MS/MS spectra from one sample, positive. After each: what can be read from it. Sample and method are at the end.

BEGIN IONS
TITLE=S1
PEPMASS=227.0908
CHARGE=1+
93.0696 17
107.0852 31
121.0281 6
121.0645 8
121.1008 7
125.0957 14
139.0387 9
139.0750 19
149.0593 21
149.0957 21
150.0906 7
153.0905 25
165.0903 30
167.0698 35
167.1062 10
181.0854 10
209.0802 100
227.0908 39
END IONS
Likely formula C11H14O5 ([M+H]+, ion C11H15O5+). Likely class: Pyrans. tR 197 s.

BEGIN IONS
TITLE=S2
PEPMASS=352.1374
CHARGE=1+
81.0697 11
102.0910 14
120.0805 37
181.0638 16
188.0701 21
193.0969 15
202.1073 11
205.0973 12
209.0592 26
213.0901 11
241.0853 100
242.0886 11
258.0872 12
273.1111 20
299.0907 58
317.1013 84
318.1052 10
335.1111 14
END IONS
Ion formula C17H22NO7+; adduct and structure open. tR 197 s.

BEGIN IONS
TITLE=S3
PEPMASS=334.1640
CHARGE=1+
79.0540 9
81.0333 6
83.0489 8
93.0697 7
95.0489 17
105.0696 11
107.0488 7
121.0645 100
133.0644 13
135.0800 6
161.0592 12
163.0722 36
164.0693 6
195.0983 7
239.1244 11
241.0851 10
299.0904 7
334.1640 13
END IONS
Ion formula C18H24NO5+; adduct and structure open. tR 198 s.

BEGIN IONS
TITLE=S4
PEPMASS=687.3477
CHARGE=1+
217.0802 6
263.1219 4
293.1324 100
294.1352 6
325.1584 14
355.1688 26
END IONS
Likely formula C12H24N6O5 ([2M+Na]+, ion C24H48N12NaO10+). This ion alone may not settle the call. tR 201 s.

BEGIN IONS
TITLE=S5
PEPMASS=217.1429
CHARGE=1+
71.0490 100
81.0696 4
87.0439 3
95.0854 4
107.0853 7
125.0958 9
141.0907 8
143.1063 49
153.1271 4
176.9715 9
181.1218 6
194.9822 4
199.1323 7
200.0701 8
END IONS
Likely formula C11H20O4 ([M+H]+, ion C11H21O4+). tR 203 s.

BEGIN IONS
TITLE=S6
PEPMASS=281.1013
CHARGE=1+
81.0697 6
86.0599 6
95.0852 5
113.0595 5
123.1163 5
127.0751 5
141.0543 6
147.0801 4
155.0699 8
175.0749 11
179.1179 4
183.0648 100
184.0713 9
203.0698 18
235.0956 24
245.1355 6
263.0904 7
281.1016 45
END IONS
Likely formula C14H16O6 ([M+H]+, ion C14H17O6+). tR 203 s.

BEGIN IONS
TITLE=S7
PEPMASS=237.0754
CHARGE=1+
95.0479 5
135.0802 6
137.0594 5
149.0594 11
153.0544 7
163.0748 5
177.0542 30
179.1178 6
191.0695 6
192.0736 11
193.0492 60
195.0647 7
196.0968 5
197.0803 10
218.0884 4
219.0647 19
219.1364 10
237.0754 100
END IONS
Ion formula C12H13O5+; adduct and structure open. tR 205 s.

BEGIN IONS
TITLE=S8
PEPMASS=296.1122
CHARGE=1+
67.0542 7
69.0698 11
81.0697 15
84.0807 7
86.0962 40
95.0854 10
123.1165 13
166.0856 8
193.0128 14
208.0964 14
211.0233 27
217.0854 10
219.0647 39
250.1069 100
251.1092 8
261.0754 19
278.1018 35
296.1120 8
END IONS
Ion formula C14H18NO6+; adduct and structure open. tR 211 s.

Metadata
Sample origin: Alternaria
Mass spectrometer: Q Exactive
Study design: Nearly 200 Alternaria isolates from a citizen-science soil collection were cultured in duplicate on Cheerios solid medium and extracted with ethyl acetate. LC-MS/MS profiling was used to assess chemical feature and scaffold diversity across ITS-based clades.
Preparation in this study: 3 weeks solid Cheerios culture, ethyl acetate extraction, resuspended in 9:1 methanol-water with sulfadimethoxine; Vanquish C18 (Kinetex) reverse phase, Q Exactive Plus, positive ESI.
Time: 3 weeks
Method: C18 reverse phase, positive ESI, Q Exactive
Material: fungal culture extract
Extract: ethyl acetate
Title: Chemical and Genetic Fungal Diversity
Accession: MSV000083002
